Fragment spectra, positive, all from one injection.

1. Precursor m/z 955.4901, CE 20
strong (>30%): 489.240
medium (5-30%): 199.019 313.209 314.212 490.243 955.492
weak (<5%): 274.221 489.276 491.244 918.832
The ion is C50H76NaO16+. Likely class: Steroids and steroid derivatives. Retention time: 10.8 min.
Annotated peaks: 313.209 = C19H30NaO2+ | 955.492 = precursor

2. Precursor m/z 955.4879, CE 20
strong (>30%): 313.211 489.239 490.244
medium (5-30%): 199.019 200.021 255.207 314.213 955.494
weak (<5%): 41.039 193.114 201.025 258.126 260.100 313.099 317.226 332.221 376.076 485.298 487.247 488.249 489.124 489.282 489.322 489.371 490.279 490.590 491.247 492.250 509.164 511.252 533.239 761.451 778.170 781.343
The ion is C50H76NaO16+. Retention time: 10.7 min.
Annotated peaks: 41.039 = C3H5+ | 313.211 = C19H30NaO2+ | 489.322 = C29H45O6+ | 955.494 = precursor

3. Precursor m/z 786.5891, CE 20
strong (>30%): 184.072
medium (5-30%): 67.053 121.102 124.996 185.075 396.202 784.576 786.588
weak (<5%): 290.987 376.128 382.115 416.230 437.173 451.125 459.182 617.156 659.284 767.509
The ion is C44H85NO8P+. Retention time: 10.5 min.
Annotated peaks: 67.053 = C5H7+ | 121.102 = C9H13+ | 184.072 = C5H15NO4P+ | 786.588 = precursor

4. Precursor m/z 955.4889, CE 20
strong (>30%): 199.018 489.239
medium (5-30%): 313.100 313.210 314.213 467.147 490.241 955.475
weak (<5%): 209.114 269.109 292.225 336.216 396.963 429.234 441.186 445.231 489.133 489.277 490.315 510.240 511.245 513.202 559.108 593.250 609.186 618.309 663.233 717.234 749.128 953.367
The ion is C50H76NaO16+. Retention time: 10.8 min.
Annotated peaks: 313.210 = C19H30NaO2+

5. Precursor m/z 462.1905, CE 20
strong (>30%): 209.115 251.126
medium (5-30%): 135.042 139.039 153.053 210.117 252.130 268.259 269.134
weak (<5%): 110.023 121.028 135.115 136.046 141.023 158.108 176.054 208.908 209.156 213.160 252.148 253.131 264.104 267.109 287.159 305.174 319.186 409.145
C20H32NO11+; most likely C20H28O11 as [M+NH4]+. No structure assigned. Retention time: 10.7 min.
Annotated peaks: 135.042 = C8H7O2+ | 139.039 = C7H7O3+ | 153.053 = C8H9O3+ | 209.115 = C12H17O3+ | 251.126 = C14H19O4+ | 269.134 = C14H21O5+

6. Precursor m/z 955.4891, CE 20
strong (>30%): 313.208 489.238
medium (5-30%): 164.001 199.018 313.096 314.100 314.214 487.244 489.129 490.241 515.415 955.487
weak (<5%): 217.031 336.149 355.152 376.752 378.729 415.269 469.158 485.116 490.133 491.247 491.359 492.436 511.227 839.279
The ion is C50H76NaO16+. Retention time: 10.8 min.
Annotated peaks: 515.415 = C35H56NaO+ | 955.487 = precursor

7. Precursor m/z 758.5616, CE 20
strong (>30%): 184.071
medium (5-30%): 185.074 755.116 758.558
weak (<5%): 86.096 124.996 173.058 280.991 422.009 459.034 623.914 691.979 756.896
Fragments are those of a phosphatidylcholine. Mass fits PC 34:2, C42H80NO8P, as [M+H]+. Retention time: 11.1 min.
Annotated peaks: 184.071 = C5H15NO4P+ | 758.558 = precursor

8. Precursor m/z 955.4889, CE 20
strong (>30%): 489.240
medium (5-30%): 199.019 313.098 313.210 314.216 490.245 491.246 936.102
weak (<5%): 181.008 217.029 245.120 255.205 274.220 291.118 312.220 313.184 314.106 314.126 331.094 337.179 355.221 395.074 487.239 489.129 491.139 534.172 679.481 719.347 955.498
The ion is C50H76NaO16+. Retention time: 10.7 min.
Annotated peaks: 313.210 = C19H30NaO2+ | 955.498 = precursor

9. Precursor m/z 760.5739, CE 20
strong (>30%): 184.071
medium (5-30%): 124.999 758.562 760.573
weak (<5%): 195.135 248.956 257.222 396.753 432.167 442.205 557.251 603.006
C42H83NO8P+; most likely C42H82NO8P as [M+H]+. No structure assigned. Retention time: 10.5 min.
Annotated peaks: 124.999 = C2H6O4P+ | 184.071 = C5H15NO4P+ | 760.573 = precursor

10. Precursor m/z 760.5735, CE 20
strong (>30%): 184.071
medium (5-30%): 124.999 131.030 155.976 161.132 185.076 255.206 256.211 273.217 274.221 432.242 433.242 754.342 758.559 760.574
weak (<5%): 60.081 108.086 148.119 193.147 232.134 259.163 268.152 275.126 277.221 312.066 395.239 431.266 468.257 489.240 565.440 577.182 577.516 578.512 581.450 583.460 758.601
[M+H]+ of PC 34:1, C42H82NO8P. Retention time: 11.0 min.
Annotated peaks: 60.081 = C3H10N+ | 124.999 = C2H6O4P+ | 161.132 = C12H17+ | 184.071 = C5H15NO4P+ | 232.134 = C14H18NO2+ | 273.217 = C19H29O+ | 760.574 = precursor

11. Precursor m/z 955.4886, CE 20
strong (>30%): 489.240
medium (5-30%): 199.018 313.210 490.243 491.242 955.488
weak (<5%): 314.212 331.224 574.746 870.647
The ion is C50H76NaO16+. Retention time: 10.8 min.
Annotated peaks: 313.210 = C19H30NaO2+ | 955.488 = precursor

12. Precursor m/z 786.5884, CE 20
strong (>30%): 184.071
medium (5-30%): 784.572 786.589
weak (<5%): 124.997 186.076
The ion is C44H85NO8P+. Retention time: 11.0 min.
Annotated peaks: 124.997 = C2H6O4P+ | 184.071 = C5H15NO4P+ | 786.589 = precursor

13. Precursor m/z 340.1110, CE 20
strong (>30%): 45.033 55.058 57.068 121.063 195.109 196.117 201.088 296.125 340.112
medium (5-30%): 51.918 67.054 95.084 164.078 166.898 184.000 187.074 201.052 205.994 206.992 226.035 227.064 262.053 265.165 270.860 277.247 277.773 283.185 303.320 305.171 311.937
The ion is C17H19NNaO5+. Another ion of the same compound would help confirm this. Retention time: 10.3 min.
Annotated peaks: 45.033 = C2H5O+ | 57.068 = C4H9+ | 67.054 = C5H7+ | 227.064 = C12H12NaO3+ | 296.125 = C16H19NNaO3+ | 340.112 = precursor

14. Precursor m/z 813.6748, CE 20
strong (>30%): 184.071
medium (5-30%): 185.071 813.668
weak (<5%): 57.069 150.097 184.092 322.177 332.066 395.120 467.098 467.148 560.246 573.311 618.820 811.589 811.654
Level 3: SM 42:2;O2 | C47H93N2O6P | [M+H]+. Sum composition; the individual chains are not resolved. Retention time: 10.7 min.
Annotated peaks: 57.069 = C4H9+ | 184.071 = C5H15NO4P+

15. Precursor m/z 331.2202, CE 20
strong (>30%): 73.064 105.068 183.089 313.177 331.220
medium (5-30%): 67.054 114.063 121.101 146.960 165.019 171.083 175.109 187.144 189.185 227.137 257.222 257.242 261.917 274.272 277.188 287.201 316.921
The ion is C16H31N2O5+. Another ion of the same compound would help confirm this. Retention time: 11.0 min.
Annotated peaks: 67.054 = C5H7+ | 73.064 = C4H9O+ | 105.068 = C8H9+ | 121.101 = C9H13+ | 175.109 = C12H15O+ | 187.144 = C9H19N2O2+ | 189.185 = C11H25O2+ | 227.137 = C11H19N2O3+ | 257.222 = C14H29N2O2+ | 277.188 = C16H25N2O2+ | 331.220 = precursor

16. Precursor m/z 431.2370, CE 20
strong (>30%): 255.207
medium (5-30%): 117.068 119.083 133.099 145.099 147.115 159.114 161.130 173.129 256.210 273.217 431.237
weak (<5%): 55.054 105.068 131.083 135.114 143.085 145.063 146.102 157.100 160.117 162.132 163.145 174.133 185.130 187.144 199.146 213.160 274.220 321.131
The ion is C25H35O6+. Retention time: 10.9 min.
Structure candidates for C25H38O8 [M+H-2H2O]+, most likely first: 0.30 Androsterone glucuronide, CC12CCC3C(CCC4CC(OC5OC(C(=O)O)C(O)C(O)C5O)CCC43C)C1CCC2=O | 0.70 something else
Annotated peaks: 117.068 = C9H9+ | 119.083 = C9H11+ | 133.099 = C10H13+ | 145.099 = C11H13+ | 147.115 = C11H15+ | 161.130 = C12H17+ | 185.130 = C14H17+ | 255.207 = C19H27+ | 273.217 = C19H29O+ | 431.237 = precursor

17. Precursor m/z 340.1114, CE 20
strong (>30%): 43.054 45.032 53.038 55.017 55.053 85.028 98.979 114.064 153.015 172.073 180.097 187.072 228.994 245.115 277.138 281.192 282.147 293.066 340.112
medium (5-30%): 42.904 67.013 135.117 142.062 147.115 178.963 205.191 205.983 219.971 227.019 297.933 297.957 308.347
The ion is C17H19NNaO5+. Another ion of the same compound would help confirm this. Retention time: 10.3 min.
Annotated peaks: 43.054 = C3H7+ | 45.032 = C2H5O+ | 55.053 = C4H7+ | 85.028 = C4H5O2+ | 135.117 = C10H15+ | 142.062 = C8H9NNa+ | 153.015 = C5H6NaO4+ | 187.072 = C10H12NaO2+ | 340.112 = precursor

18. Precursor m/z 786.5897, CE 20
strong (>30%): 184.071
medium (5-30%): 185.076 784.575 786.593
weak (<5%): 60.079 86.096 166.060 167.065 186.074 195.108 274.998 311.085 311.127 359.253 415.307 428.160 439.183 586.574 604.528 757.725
The ion is C44H85NO8P+. Retention time: 10.5 min.
Annotated peaks: 184.071 = C5H15NO4P+ | 786.593 = precursor

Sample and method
Sample origin: Homo sapiens
Acquired on: Bruker TIMS tof MS
Sample metadata: material: urine; extract: FASP filtrate; chromatography: Reversed phase; Bruker Intensity Solo 1.8 C18-2 (2.1 × 100 mm 1.8 μm 90 Å); sample source: Urine
Title: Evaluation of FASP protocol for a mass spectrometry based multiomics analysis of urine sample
